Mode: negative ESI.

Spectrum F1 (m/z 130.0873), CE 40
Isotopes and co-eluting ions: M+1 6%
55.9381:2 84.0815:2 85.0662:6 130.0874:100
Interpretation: Ion formula C6H12NO2-; adduct and structure open. (p = 1.00). Retention 6.5 min.
Fragment ions: 130.0874 C6H12NO2- precursor | 85.0662 C5H9O- loss of CH3NO | 84.0815 C5H10N- loss of CH2O2

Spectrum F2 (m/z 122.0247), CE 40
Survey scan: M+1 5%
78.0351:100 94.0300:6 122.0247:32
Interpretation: Likely formula C6H5NO2 ([M-H]-, ion C6H4NO2-). (p = 0.99). Retention 1.8 min.
Fragment ions: 122.0247 C6H4NO2- precursor | 94.0300 C5H4NO- loss of CO | 78.0351 C5H4N- loss of CO2
Candidates for C6H5NO2 [M-H]-, with the chance of each: nicotinic acid, O=C(O)c1cccnc1 (18%) | Isonicotinic acid, O=C(O)c1ccncc1 (6%) | 3,4-didehydro-1,2-dihydropyridine-6-carboxylic acid, O=C(O)C1=CC#CCN1 (4%) | something else (72%)

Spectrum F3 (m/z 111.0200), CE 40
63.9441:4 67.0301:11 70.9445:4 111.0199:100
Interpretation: Ion formula C4H3N2O2-; adduct and structure open. (p = 1.00). Retention 6.4 min.
Fragment ions: 111.0199 C4H3N2O2- precursor | 67.0301 C3H3N2- loss of CO2

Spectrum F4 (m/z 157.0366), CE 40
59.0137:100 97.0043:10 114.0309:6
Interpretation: Likely formula C4H6N4O3 ([M-H]-, ion C4H5N4O3-). (p = 0.94). Retention 6.9 min.
Fragment ions: 114.0309 C3H4N3O2- loss of HNCO | 97.0043 C3HN2O2- loss of CH4N2O | 59.0137 C2H3O2- loss of C2H2N4O
Candidates for C4H6N4O3 [M-H]-, with the chance of each: Allantoin, NC(=O)NC1N=C(O)N=C1O (48%) | 6-amino-5-hydroxyimino-1,3-diazinane-2,4-dione, NC1NC(=O)NC(=O)C1=NO (3%) | something else (49%)

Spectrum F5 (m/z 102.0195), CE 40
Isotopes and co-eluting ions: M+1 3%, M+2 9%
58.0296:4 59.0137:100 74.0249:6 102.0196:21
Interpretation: Likely formula C3H5NO3 ([M-H]-, ion C3H4NO3-). (p = 0.99). Retention 2.3 min.
Fragment ions: 102.0196 C3H4NO3- precursor | 74.0249 C2H4NO2- loss of CO | 59.0137 C2H3O2- loss of HNCO | 58.0296 C2H4NO- loss of CO2
Candidates for C3H5NO3 [M-H]-, with the chance of each: N-formyl-N-hydroxyacetamide, CC(=O)N(O)C=O (15%) | N-formylglycine, O=CNCC(=O)O (9%) | 3-hydroxy-2-oxopropanamide, NC(=O)C(=O)CO (in silico) (3%) | something else (73%)

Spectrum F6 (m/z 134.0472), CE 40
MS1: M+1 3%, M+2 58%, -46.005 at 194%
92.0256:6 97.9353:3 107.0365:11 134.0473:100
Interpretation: Ion formula C5H4N5-; adduct and structure open. (p = 1.00). Retention 3.5 min.
Fragment ions: 134.0473 C5H4N5- precursor | 107.0365 C4H3N4- loss of HCN | 92.0256 C4H2N3- loss of CH2N2

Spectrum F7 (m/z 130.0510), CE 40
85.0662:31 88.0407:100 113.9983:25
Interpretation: Ion formula C5H8NO3-; adduct and structure open. (p = 0.91). Retention 7.2 min.
Fragment ions: 88.0407 C3H6NO2- loss of C2H2O

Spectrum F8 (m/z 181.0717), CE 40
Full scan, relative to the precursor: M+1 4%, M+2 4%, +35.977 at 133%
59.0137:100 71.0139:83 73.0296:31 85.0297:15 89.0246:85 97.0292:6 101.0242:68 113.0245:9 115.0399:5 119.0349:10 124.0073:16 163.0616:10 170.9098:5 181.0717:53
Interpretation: Level 3: C6H14O6 | [M-H]- | Mannitol or isomer | OCC(O)C(O)C(O)C(O)CO. Retention 8.8 min.
Fragment ions: 181.0717 C6H13O6- precursor | 163.0616 C6H11O5- loss of H2O | 119.0349 C4H7O4- loss of C2H6O2 | 113.0245 C5H5O3- loss of CH8O3 | 101.0242 C4H5O3- loss of C2H8O3 | 89.0246 C3H5O3- loss of C3H8O3 | 85.0297 C4H5O2- loss of C2H8O4 | 73.0296 C3H5O2- | 71.0139 C3H3O2- | 59.0137 C2H3O2-

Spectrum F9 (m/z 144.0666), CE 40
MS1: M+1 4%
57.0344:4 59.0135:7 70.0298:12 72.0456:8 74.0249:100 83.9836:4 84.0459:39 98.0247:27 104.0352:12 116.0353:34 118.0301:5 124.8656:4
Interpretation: Ion formula C6H10NO3-; adduct and structure open. (p = 1.00). Retention 8.1 min.
Fragment ions: 116.0353 C4H6NO3- loss of C2H4 | 104.0352 C3H6NO3- loss of C3H4 | 98.0247 C4H4NO2- loss of C2H6O | 84.0459 C4H6NO- loss of C2H4O2 | 74.0249 C2H4NO2- loss of C4H6O | 72.0456 C3H6NO- loss of C3H4O2 | 70.0298 C3H4NO- loss of C3H6O2 | 59.0135 C2H3O2- loss of C4H7NO | 57.0344 C3H5O- loss of C3H5NO2

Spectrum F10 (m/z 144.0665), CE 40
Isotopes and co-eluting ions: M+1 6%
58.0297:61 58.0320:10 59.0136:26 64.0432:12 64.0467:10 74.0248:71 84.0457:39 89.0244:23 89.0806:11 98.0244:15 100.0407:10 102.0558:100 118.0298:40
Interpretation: Ion formula C6H10NO3-; adduct and structure open. (p = 1.00). Retention 7.3 min.
Fragment ions: 102.0558 C4H8NO2- loss of C2H2O | 100.0407 C4H6NO2- loss of C2H4O | 98.0244 C4H4NO2- loss of C2H6O | 89.0244 C3H5O3- loss of C3H5N | 84.0457 C4H6NO- loss of C2H4O2 | 74.0248 C2H4NO2- loss of C4H6O | 59.0136 C2H3O2- loss of C4H7NO | 58.0297 C2H4NO- loss of C4H6O2

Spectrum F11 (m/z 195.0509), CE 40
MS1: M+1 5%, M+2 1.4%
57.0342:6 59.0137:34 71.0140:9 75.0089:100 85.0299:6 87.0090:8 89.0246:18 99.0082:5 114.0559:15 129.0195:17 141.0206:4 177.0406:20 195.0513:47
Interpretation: C6H12O7, [M-H]-: Gluconic acid or an isomer (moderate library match). O=C(O)C(O)C(O)C(O)C(O)CO. Retention 8.8 min.
Fragment ions: 195.0513 C6H11O7- precursor | 177.0406 C6H9O6- loss of H2O | 129.0195 C5H5O4- loss of CH6O3 | 99.0082 C4H3O3- loss of C2H8O4 | 89.0246 C3H5O3- | 87.0090 C3H3O3- | 85.0299 C4H5O2- | 75.0089 C2H3O3- | 71.0140 C3H3O2- | 59.0137 C2H3O2- | 57.0342 C3H5O-

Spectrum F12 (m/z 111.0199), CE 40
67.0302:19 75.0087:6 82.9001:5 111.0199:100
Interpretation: Ion formula C4H3N2O2-; adduct and structure open. (p = 1.00). Retention 6.8 min.
Fragment ions: 111.0199 C4H3N2O2- precursor | 67.0302 C3H3N2- loss of CO2

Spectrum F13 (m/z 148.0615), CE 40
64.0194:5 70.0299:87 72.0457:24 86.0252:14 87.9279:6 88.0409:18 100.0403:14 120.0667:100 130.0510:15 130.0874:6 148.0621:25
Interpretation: Ion formula C5H10NO4-; adduct and structure open. (p = 1.00). Retention 1.7 min.
Fragment ions: 148.0621 C5H10NO4- precursor | 130.0510 C5H8NO3- loss of H2O | 120.0667 C4H10NO3- loss of CO | 100.0403 C4H6NO2- loss of CH4O2 | 88.0409 C3H6NO2- loss of C2H4O2 | 86.0252 C3H4NO2- loss of C2H6O2 | 72.0457 C3H6NO- loss of C2H4O3 | 70.0299 C3H4NO- loss of C2H6O3 | 64.0194 C4H2N- loss of CH8O4

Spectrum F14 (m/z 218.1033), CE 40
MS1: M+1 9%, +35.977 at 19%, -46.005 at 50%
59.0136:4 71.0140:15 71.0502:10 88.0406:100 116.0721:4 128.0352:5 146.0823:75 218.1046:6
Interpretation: C9H17NO5, seen as [M-H]-. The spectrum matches pantothenic acid, CC(C)(CO)C(O)C(=O)NCCC(=O)O (MSI level 2). Retention 7.3 min.
Fragment ions: 218.1046 C9H16NO5- precursor | 146.0823 C6H12NO3- (piece *NC(=O)C(O)C(C)(C)CO) | 116.0721 C5H10NO2- | 88.0406 C3H6NO2- | 71.0502 C4H7O- (piece *C(C)(C)CO) | 71.0140 C3H3O2- | 59.0136 C2H3O2- acetate or sugar cross-ring ion

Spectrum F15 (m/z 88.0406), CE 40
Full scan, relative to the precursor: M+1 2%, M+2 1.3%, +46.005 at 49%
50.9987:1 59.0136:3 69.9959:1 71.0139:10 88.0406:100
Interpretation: Likely formula C3H7NO2 ([M-H]-, ion C3H6NO2-). (p = 0.91). Retention 1.6 min.
Fragment ions: 88.0406 C3H6NO2- precursor | 71.0139 C3H3O2- loss of NH3 | 59.0136 C2H3O2- loss of CH3N
Candidates for C3H7NO2 [M-H]-, with the chance of each: beta-Alanine, NCCC(=O)O (48%) | something else (52%)

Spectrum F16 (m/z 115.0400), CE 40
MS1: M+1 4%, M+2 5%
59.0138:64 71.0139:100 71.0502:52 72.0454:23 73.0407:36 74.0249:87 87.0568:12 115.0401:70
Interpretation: Likely formula C5H8O3 ([M-H]-, ion C5H7O3-). (p = 0.95). Retention 4.1 min.
Fragment ions: 115.0401 C5H7O3- precursor | 71.0502 C4H7O- loss of CO2 | 71.0139 C3H3O2- loss of C2H4O | 59.0138 C2H3O2- loss of C3H4O
Candidates for C5H8O3 [M-H]-, with the chance of each: 5-oxopentanoate, O=CCCCC(=O)O (34%) | something else (66%)

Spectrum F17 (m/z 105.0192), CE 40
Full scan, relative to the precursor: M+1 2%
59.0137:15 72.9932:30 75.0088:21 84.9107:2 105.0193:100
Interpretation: Ion formula C3H5O4-; adduct and structure open. (p = 1.00). Retention 7.8 min.
Fragment ions: 105.0193 C3H5O4- precursor | 75.0088 C2H3O3- loss of CH2O | 72.9932 C2HO3- loss of CH4O | 59.0137 C2H3O2- loss of CH2O2

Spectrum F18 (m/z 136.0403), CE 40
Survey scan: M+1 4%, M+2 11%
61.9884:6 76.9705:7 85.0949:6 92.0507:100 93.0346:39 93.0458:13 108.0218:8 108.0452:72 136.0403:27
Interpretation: Likely formula C7H7NO2 ([M-H]-, ion C7H6NO2-). (p = 0.96). Retention 4.8 min.
Fragment ions: 136.0403 C7H6NO2- precursor | 108.0452 C6H6NO- loss of CO | 93.0346 C6H5O- loss of HNCO | 92.0507 C6H6N- loss of CO2
Candidates for C7H7NO2 [M-H]-, with the chance of each: 2-Aminobenzoic acid, Nc1ccccc1C(=O)O (5%) | N-hydroxy-N-phenylformamide, O=CN(O)c1ccccc1 (3%) | 4-aminobenzoic acid, Nc1ccc(C(=O)O)cc1 (3%) | something else (89%)

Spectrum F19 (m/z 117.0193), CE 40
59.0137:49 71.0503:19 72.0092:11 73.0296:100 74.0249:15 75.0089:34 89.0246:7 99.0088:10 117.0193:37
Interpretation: Ion formula C4H5O4-; adduct and structure open. (p = 1.00). Retention 1.7 min.
Fragment ions: 117.0193 C4H5O4- precursor | 99.0088 C4H3O3- loss of H2O | 89.0246 C3H5O3- loss of CO | 75.0089 C2H3O3- loss of C2H2O | 73.0296 C3H5O2- loss of CO2 | 59.0137 C2H3O2- loss of C2H2O2

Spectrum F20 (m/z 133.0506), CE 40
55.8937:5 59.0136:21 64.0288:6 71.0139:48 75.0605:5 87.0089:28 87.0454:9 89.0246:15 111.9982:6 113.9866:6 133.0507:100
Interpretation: Ion formula C5H9O4-; adduct and structure open. (p = 0.99). Retention 7.5 min.
Fragment ions: 133.0507 C5H9O4- precursor | 89.0246 C3H5O3- loss of C2H4O | 87.0454 C4H7O2- loss of CH2O2 | 87.0089 C3H3O3- loss of C2H6O | 71.0139 C3H3O2- loss of C2H6O2 | 59.0136 C2H3O2- loss of C3H6O2

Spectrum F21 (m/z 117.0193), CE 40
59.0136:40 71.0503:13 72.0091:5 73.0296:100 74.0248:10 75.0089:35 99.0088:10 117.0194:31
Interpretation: Ion formula C4H5O4-; adduct and structure open. (p = 1.00). Retention 2.4 min.
Fragment ions: 117.0194 C4H5O4- precursor | 99.0088 C4H3O3- loss of H2O | 75.0089 C2H3O3- loss of C2H2O | 73.0296 C3H5O2- loss of CO2 | 59.0136 C2H3O2- loss of C2H2O2

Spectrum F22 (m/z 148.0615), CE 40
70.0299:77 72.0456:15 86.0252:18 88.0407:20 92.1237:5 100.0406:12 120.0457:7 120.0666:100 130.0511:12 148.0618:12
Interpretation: Ion formula C5H10NO4-; adduct and structure open. (p = 1.00). Retention 2.3 min.
Fragment ions: 148.0618 C5H10NO4- precursor | 130.0511 C5H8NO3- loss of H2O | 120.0666 C4H10NO3- loss of CO | 100.0406 C4H6NO2- loss of CH4O2 | 88.0407 C3H6NO2- loss of C2H4O2 | 86.0252 C3H4NO2- loss of C2H6O2 | 72.0456 C3H6NO- loss of C2H4O3 | 70.0299 C3H4NO- loss of C2H6O3

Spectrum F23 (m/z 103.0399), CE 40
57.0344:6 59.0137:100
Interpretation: Ion formula C4H7O3-; adduct and structure open. (p = 1.00). Retention 2.1 min.
Fragment ions: 59.0137 C2H3O2- loss of C2H4O | 57.0344 C3H5O- loss of CH2O2

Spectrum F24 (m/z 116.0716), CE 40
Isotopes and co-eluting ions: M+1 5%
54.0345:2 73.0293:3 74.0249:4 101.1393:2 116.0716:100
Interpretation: Ion formula C5H10NO2-; adduct and structure open. (p = 0.98). Retention 2.5 min.
Fragment ions: 116.0716 C5H10NO2- precursor | 74.0249 C2H4NO2- loss of C3H6 | 73.0293 C3H5O2- loss of C2H5N | 54.0345 C3H4N- loss of C2H6O2

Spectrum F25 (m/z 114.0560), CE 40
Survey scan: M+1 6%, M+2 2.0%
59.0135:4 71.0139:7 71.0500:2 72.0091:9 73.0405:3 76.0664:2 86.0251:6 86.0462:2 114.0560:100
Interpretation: Likely formula C5H9NO2 ([M-H]-, ion C5H8NO2-). (p = 0.89). Retention 4.4 min.
Fragment ions: 114.0560 C5H8NO2- precursor | 86.0251 C3H4NO2- loss of C2H4 | 72.0091 C2H2NO2- loss of C3H6 | 71.0500 C4H7O- loss of HNCO | 71.0139 C3H3O2- loss of C2H5N | 59.0135 C2H3O2- loss of C3H5N
Candidates for C5H9NO2 [M-H]-, with the chance of each: 4-methylazetidine-2-carboxylic acid, CC1CC(C(=O)O)N1 (5%) | 2-hydroxypent-4-enamide, C=CCC(O)C(N)=O (5%) | Proline, O=C(O)C1CCCN1 (5%) | Allylglycine, C=CCC(N)C(=O)O (4%) | something else (81%)

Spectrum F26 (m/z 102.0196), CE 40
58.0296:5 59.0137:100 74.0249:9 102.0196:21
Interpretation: Likely formula C3H5NO3 ([M-H]-, ion C3H4NO3-). (p = 0.99). Retention 2.7 min.
Fragment ions: 102.0196 C3H4NO3- precursor | 74.0249 C2H4NO2- loss of CO | 59.0137 C2H3O2- loss of HNCO | 58.0296 C2H4NO- loss of CO2
Candidates for C3H5NO3 [M-H]-, with the chance of each: N-formyl-N-hydroxyacetamide, CC(=O)N(O)C=O (15%) | N-formylglycine, O=CNCC(=O)O (9%) | 3-hydroxy-2-oxopropanamide, NC(=O)C(=O)CO (in silico) (3%) | something else (73%)

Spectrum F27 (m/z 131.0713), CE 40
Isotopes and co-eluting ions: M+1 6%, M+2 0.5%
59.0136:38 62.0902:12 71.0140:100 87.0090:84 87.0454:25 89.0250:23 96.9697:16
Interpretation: Likely formula C6H12O3 ([M-H]-, ion C6H11O3-). (p = 0.87). Retention 6.9 min.
Fragment ions: 89.0250 C3H5O3- loss of C3H6 | 87.0454 C4H7O2- loss of C2H4O | 87.0090 C3H3O3- loss of C3H8 | 71.0140 C3H3O2- loss of C3H8O | 59.0136 C2H3O2- loss of C4H8O
Candidates for C6H12O3 [M-H]-, with the chance of each: CCOC(=O)CC(C)O (18%) | 1-hydroxy-3-propoxyacetone, CCCOCC(=O)CO (6%) | Isopropyl lactate, CC(C)OC(=O)C(C)O (5%) | something else (71%)

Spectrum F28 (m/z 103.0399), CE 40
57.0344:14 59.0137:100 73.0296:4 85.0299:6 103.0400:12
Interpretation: Ion formula C4H7O3-; adduct and structure open. (p = 1.00). Retention 1.7 min.
Fragment ions: 103.0400 C4H7O3- precursor | 85.0299 C4H5O2- loss of H2O | 73.0296 C3H5O2- loss of CH2O | 59.0137 C2H3O2- loss of C2H4O | 57.0344 C3H5O- loss of CH2O2

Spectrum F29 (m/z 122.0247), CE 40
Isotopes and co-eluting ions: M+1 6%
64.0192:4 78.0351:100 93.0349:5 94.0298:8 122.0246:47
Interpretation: Likely formula C6H5NO2 ([M-H]-, ion C6H4NO2-). Likely class: Pyridines and derivatives. (p = 0.99). Retention 2.6 min.
Fragment ions: 122.0246 C6H4NO2- precursor | 94.0298 C5H4NO- loss of CO | 78.0351 C5H4N- loss of CO2 | 64.0192 C4H2N- loss of C2H2O2
Candidates for C6H5NO2 [M-H]-, with the chance of each: nicotinic acid, O=C(O)c1cccnc1 (18%) | Isonicotinic acid, O=C(O)c1ccncc1 (6%) | 3,4-didehydro-1,2-dihydropyridine-6-carboxylic acid, O=C(O)C1=CC#CCN1 (4%) | something else (72%)

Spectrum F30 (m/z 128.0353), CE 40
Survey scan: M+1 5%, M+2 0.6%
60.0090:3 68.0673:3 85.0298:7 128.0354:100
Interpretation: Ion formula C5H6NO3-; adduct and structure open. (p = 1.00). Retention 8.5 min.
Fragment ions: 128.0354 C5H6NO3- precursor | 85.0298 C4H5O2- loss of HNCO | 60.0090 CH2NO2- loss of C4H4O

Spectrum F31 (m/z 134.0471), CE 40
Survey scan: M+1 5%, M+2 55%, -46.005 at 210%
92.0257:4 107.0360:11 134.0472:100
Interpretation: Ion formula C5H4N5-; adduct and structure open. (p = 1.00). Retention 1.7 min.
Fragment ions: 134.0472 C5H4N5- precursor | 107.0360 C4H3N4- loss of HCN | 92.0257 C4H2N3- loss of CH2N2

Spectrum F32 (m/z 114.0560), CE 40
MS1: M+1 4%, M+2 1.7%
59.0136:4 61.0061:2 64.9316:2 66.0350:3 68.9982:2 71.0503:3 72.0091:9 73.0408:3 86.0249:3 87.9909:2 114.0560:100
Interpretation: Likely formula C5H9NO2 ([M-H]-, ion C5H8NO2-). (p = 0.97). Retention 2.8 min.
Fragment ions: 114.0560 C5H8NO2- precursor | 86.0249 C3H4NO2- loss of C2H4 | 72.0091 C2H2NO2- loss of C3H6 | 71.0503 C4H7O- loss of HNCO | 68.9982 C3HO2- loss of C2H7N | 66.0350 C4H4N- loss of CH4O2 | 59.0136 C2H3O2- loss of C3H5N
Candidates for C5H9NO2 [M-H]-, with the chance of each: Proline, O=C(O)C1CCCN1 (18%) | 3-ethylaziridine-2-carboxylic acid, CCC1NC1C(=O)O (9%) | N-Allylglycine, C=CCNCC(=O)O (3%) | something else (70%)

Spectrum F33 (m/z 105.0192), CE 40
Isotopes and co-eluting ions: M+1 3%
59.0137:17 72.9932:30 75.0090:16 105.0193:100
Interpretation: Ion formula C3H5O4-; adduct and structure open. (p = 1.00). Retention 6.7 min.
Fragment ions: 105.0193 C3H5O4- precursor | 75.0090 C2H3O3- loss of CH2O | 72.9932 C2HO3- loss of CH4O | 59.0137 C2H3O2- loss of CH2O2

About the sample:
Sample origin: Mus musculus
Mass spectrometer: Thermo Q Exactive Orbitrap
Study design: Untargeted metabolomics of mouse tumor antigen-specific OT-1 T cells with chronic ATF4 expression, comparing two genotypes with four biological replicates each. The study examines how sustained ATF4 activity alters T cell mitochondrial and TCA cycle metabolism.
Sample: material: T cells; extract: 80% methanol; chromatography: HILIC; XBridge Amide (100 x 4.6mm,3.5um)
